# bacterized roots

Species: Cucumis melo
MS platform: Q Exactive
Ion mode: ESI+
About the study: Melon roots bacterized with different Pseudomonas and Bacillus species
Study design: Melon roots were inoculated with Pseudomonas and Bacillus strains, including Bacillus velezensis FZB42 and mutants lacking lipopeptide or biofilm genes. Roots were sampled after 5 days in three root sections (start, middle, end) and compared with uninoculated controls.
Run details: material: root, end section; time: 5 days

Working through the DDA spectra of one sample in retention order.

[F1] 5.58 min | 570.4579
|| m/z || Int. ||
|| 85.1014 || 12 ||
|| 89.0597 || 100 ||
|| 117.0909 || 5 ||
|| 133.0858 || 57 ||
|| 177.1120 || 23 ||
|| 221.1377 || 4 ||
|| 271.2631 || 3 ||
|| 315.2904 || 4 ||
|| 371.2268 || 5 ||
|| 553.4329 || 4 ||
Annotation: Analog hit: Polidocanol | CCCCCCCCCCCCOCCOCCOCCOCCOCCOCCOCCOCCOCCO | [M+NH4]+ | delta -30.0106 | -CH2O. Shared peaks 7, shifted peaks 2. That gives C29H60O9 ([M+NH4]+). The formula is firmer than the structure.
Fragment ions: 553.4329 C29H61O9+ | 371.2268 C16H35O9+ | 271.2631 C17H35O2+ | 221.1377 C10H21O5+ | 177.1120 C8H17O4+ | 133.0858 C6H13O3+ | 117.0909 C6H13O2+ | 89.0597 C4H9O2+ | 85.1014 C6H13+

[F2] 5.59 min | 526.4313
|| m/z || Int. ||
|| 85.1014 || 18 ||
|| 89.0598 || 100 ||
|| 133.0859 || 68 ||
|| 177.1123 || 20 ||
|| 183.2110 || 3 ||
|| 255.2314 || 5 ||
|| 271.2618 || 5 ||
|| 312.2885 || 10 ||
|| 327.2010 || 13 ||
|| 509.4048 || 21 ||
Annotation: Likely formula C27H56O8 ([M+NH4]+, ion C27H60NO8+). Likely class: Organooxygen compounds.
Fragment ions: 509.4048 C27H57O8+ | 327.2010 C14H31O8+ | 255.2314 C16H31O2+ | 85.1014 C6H13+
Structure candidates for C27H56O8 [M+NH4]+, most likely first: CCCCCCCCCCCCCOCCOCCOCCOCCOCCOCCOCCO (0.19) | CCCCCCCCCCCC(C)OCCOCCOCCOCCOCCOCCOCCO (in silico) (0.10) | something else (0.71)

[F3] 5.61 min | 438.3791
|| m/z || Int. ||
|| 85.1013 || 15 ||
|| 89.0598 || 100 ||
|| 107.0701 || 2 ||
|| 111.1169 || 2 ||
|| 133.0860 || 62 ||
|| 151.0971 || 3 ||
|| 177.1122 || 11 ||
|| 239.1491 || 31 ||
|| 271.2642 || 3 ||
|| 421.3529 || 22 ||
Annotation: Likely formula C23H48O6 ([M+NH4]+, ion C23H52NO6+).
Fragment ions: 421.3529 C23H49O6+ | 239.1491 C10H23O6+ | 85.1013 C6H13+
Structure candidates for C23H48O6 [M+NH4]+, most likely first: 2-[2-[2-[2-(2-tridecoxyethoxy)ethoxy]ethoxy]ethoxy]ethanol, CCCCCCCCCCCCCOCCOCCOCCOCCOCCO (0.30) | something else (0.70)

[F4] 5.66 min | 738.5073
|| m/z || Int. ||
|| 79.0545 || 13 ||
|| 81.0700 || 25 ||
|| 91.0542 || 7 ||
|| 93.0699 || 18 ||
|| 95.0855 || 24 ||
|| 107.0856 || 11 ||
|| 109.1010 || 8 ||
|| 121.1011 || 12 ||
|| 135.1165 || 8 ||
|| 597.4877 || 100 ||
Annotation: Fragments are those of a phosphatidylethanolamine. Mass fits PE 36:5, C41H72NO8P, as [M+H]+.
Fragment ions: 597.4877 C39H65O4+ | 135.1165 C10H15+ | 121.1011 C9H13+ | 109.1010 C8H13+ | 107.0856 C8H11+ | 95.0855 C7H11+ | 93.0699 C7H9+ | 91.0542 C7H7+ | 81.0700 C6H9+ | 79.0545 C6H7+

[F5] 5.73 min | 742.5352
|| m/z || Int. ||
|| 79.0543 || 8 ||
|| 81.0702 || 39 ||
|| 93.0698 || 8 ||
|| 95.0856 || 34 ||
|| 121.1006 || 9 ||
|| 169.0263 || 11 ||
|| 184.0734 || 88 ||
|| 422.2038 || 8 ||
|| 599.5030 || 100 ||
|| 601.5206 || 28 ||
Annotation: The ion is C41H77NO8P+.
Fragment ions: 601.5206 C39H69O4+ | 599.5030 C39H67O4+ | 184.0734 C5H15NO4P+ | 169.0263 C4H10O5P+ | 121.1006 C9H13+ | 95.0856 C7H11+ | 93.0698 C7H9+ | 81.0702 C6H9+ | 79.0543 C6H7+

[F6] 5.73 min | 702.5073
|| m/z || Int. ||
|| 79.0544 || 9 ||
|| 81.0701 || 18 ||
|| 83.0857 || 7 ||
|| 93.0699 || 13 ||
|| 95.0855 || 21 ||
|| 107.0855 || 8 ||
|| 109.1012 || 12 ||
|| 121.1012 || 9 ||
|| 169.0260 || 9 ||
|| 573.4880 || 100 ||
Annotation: The ion is C38H73NO8P+. Likely class: Glycerophospholipids.
Fragment ions: 573.4880 C37H65O4+ | 169.0260 C4H10O5P+ | 121.1012 C9H13+ | 109.1012 C8H13+ | 107.0855 C8H11+ | 95.0855 C7H11+ | 93.0699 C7H9+ | 83.0857 C6H11+ | 81.0701 C6H9+ | 79.0544 C6H7+

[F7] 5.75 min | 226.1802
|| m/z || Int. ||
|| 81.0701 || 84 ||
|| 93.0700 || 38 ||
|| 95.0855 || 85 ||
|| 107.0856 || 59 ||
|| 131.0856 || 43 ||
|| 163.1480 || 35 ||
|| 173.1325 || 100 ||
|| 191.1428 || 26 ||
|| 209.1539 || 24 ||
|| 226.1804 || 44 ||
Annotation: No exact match. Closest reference: Brassylic acid, O=C(O)CCCCCCCCCCCC(=O)O ([M+H-H2O]+ 227.1642), shifted by -0.9840 (+HN -O). 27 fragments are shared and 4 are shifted. That gives C13H24NO2+. Most simply O replaced by NH (such as acid to amide), position undetermined. The link is tentative.
Fragment ions: 226.1804 C13H24NO2+ (precursor) | 209.1539 C13H21O2+ | 191.1428 C13H19O+ | 173.1325 C13H17+ | 163.1480 C12H19+ | 131.0856 C10H11+ | 107.0856 C8H11+ | 95.0855 C7H11+ | 93.0700 C7H9+ | 81.0701 C6H9+

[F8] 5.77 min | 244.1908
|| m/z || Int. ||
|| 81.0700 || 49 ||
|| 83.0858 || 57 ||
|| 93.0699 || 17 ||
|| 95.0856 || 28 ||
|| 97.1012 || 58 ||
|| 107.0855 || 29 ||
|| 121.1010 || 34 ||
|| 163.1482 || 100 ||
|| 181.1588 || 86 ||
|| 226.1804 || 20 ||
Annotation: The ion is C13H26NO3+.
Fragment ions: 226.1804 C13H24NO2+ | 181.1588 C12H21O+ | 163.1482 C12H19+ | 121.1010 C9H13+ | 107.0855 C8H11+ | 97.1012 C7H13+ | 95.0856 C7H11+ | 93.0699 C7H9+ | 83.0858 C6H11+ | 81.0700 C6H9+

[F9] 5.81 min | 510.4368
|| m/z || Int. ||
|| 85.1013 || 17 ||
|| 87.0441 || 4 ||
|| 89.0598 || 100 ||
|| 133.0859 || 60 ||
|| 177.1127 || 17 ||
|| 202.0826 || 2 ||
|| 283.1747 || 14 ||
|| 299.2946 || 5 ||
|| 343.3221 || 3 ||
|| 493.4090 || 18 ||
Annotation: Likely formula C27H56O7 ([M+NH4]+, ion C27H60NO7+).
Fragment ions: 493.4090 C27H57O7+ | 283.1747 C12H27O7+ | 85.1013 C6H13+
Structure candidates for C27H56O7 [M+NH4]+, most likely first: CCCCCCCCCCCCCCCOCCOCCOCCOCCOCCOCCO (0.50) | something else (0.50)

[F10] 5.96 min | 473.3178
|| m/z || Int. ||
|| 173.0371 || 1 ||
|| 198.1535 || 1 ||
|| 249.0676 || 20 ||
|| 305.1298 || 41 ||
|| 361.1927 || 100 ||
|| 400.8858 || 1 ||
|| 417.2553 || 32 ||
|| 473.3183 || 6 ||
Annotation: Likely formula C29H45O3P ([M+H]+, ion C29H46O3P+).
Fragment ions: 473.3183 C29H46O3P+ (precursor) | 417.2553 C25H38O3P+ | 361.1927 C21H30O3P+ | 305.1298 C17H22O3P+ | 249.0676 C13H14O3P+
Structure candidates for C29H45O3P [M+H]+, most likely first: CC(C)(C)c1ccc(OP(C)(=O)Oc2ccc(C(C)(C)C)cc2C(C)(C)C)c(C(C)(C)C)c1 (0.25) | bis(2,4-ditert-butylphenyl) methyl phosphite, COP(Oc1ccc(C(C)(C)C)cc1C(C)(C)C)Oc1ccc(C(C)(C)C)cc1C(C)(C)C (0.14) | Cc1cc(C(C)(C)C)c(OP(O)Oc2ccc(C(C)(C)C)cc2C(C)(C)C)c(C(C)(C)C)c1 (0.11) | something else (0.50)

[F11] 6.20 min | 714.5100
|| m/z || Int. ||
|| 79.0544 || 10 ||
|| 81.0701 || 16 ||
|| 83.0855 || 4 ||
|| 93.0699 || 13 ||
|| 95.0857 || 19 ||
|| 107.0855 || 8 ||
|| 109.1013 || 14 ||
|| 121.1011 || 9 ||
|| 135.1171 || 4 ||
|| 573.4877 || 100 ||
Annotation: Fragments are those of a phosphatidylethanolamine. Mass fits PE 34:3, C39H72NO8P, as [M+H]+.
Fragment ions: 573.4877 C37H65O4+ | 135.1171 C10H15+ | 121.1011 C9H13+ | 109.1013 C8H13+ | 107.0855 C8H11+ | 95.0857 C7H11+ | 93.0699 C7H9+ | 83.0855 C6H11+ | 81.0701 C6H9+ | 79.0544 C6H7+

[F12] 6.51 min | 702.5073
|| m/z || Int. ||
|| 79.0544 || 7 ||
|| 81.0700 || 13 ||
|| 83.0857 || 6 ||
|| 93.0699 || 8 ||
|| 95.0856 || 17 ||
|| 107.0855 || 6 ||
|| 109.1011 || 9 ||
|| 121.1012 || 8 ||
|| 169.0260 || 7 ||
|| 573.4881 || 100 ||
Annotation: The ion is C38H73NO8P+.
Fragment ions: 573.4881 C37H65O4+ | 169.0260 C4H10O5P+ | 121.1012 C9H13+ | 109.1011 C8H13+ | 107.0855 C8H11+ | 95.0856 C7H11+ | 93.0699 C7H9+ | 83.0857 C6H11+ | 81.0700 C6H9+ | 79.0544 C6H7+

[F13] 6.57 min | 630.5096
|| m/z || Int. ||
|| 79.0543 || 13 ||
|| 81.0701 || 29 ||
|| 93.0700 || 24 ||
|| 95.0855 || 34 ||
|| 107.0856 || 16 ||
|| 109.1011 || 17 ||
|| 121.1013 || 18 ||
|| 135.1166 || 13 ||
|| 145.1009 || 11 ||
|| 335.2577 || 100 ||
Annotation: Lipid: DG 18:3_18:3 (C39H64O5, [M+NH4]+).
Fragment ions: 335.2577 C21H35O3+ | 145.1009 C11H13+ | 135.1166 C10H15+ | 121.1013 C9H13+ | 109.1011 C8H13+ | 107.0856 C8H11+ | 95.0855 C7H11+ | 93.0700 C7H9+ | 81.0701 C6H9+ | 79.0543 C6H7+

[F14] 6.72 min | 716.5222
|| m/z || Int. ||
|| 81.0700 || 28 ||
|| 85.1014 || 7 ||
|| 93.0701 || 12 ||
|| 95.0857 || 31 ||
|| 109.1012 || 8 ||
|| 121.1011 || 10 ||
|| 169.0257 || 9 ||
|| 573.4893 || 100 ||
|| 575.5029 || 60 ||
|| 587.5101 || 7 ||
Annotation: The ion is C39H75NO8P+.
Fragment ions: 575.5029 C37H67O4+ | 573.4893 C37H65O4+ | 169.0257 C4H10O5P+ | 121.1011 C9H13+ | 109.1012 C8H13+ | 95.0857 C7H11+ | 93.0701 C7H9+ | 85.1014 C6H13+ | 81.0700 C6H9+

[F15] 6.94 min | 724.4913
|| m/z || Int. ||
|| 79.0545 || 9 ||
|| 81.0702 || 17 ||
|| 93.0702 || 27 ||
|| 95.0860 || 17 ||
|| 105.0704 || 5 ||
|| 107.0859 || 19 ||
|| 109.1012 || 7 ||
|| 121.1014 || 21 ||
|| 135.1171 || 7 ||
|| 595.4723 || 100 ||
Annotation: The ion is C38H72NNaO8P+. This ion alone may not settle the call.
Fragment ions: 135.1171 C10H15+ | 121.1014 C9H13+ | 109.1012 C8H13+ | 107.0859 C8H11+ | 105.0704 C8H9+ | 95.0860 C7H11+ | 93.0702 C7H9+ | 81.0702 C6H9+ | 79.0545 C6H7+

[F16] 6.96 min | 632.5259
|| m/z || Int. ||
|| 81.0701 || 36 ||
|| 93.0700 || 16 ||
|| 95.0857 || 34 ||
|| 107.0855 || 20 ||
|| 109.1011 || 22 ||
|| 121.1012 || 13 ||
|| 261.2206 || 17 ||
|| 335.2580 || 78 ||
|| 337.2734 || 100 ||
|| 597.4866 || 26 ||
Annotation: DG 18:2_18:3, C39H66O5, [M+NH4]+; diacylglycerol by its class-specific fragments.
Fragment ions: 597.4866 C39H65O4+ | 337.2734 C21H37O3+ | 335.2580 C21H35O3+ | 261.2206 C18H29O+ | 121.1012 C9H13+ | 109.1011 C8H13+ | 107.0855 C8H11+ | 95.0857 C7H11+ | 93.0700 C7H9+ | 81.0701 C6H9+

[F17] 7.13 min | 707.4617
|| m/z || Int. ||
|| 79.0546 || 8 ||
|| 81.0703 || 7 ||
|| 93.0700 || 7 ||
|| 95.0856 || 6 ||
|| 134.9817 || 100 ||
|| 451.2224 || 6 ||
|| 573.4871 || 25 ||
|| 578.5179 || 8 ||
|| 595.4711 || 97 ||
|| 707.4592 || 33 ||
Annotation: Likely formula C38H69O8P ([M+Na]+, ion C38H69NaO8P+). Likely class: Glycerophospholipids.
Fragment ions: 707.4592 C38H69NaO8P+ (precursor) | 451.2224 C22H37NaO6P+ | 134.9817 CH5NaO4P+ | 95.0856 C7H11+ | 93.0700 C7H9+ | 81.0703 C6H9+ | 79.0546 C6H7+
Structure candidates for C38H69O8P [M+Na]+, most likely first: CCC=CCC=CCC=CCCCCCCCC(=O)OC(COC(=O)CCCCCCCCCCCCCCC)COP(=O)(O)OC (0.30) | CCC=CCC=CCC=CCCCCCCCC(=O)OCC(COP(=O)(O)OC)OC(=O)CCCCCCCCCCCCCCC (in silico) (0.04) | CCCCC=CCC=CCCCCCCCC(=O)OC(COC(=O)CCCCCCCC=CCCCCCCC)COP(=O)(O)OC (0.03) | something else (0.63)

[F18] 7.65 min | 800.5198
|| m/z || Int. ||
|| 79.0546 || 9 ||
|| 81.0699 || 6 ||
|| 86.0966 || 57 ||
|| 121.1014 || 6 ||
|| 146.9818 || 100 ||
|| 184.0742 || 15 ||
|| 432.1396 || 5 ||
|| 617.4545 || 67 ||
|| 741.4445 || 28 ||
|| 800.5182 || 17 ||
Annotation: Likely formula C44H76NO8P ([M+Na]+, ion C44H76NNaO8P+).
Fragment ions: 800.5182 C44H76NNaO8P+ (precursor) | 741.4445 C41H67NaO8P+ | 146.9818 C2H5NaO4P+ | 121.1014 C9H13+ | 86.0966 C5H12N+ | 81.0699 C6H9+ | 79.0546 C6H7+

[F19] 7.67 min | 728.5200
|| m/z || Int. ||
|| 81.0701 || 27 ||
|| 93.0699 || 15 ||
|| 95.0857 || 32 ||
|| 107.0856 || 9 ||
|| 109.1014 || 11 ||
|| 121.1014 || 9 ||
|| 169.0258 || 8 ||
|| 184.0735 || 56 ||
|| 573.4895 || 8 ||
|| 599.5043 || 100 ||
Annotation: Lipid: PC 32:3 (C40H74NO8P, [M+H]+).
Fragment ions: 599.5043 C39H67O4+ | 573.4895 C37H65O4+ | 184.0735 C5H15NO4P+ | 169.0258 C4H10O5P+ | 121.1014 C9H13+ | 109.1014 C8H13+ | 107.0856 C8H11+ | 95.0857 C7H11+ | 93.0699 C7H9+ | 81.0701 C6H9+

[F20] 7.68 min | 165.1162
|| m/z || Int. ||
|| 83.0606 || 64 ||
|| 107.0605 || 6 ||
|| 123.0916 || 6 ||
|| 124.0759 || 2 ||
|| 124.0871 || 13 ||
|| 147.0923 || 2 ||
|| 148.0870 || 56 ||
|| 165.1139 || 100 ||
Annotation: The ion is C8H13N4+.
Fragment ions: 165.1139 C8H13N4+ (precursor) | 148.0870 C8H10N3+ | 124.0871 C6H10N3+ | 123.0916 C7H11N2+ | 107.0605 C6H7N2+ | 83.0606 C4H7N2+
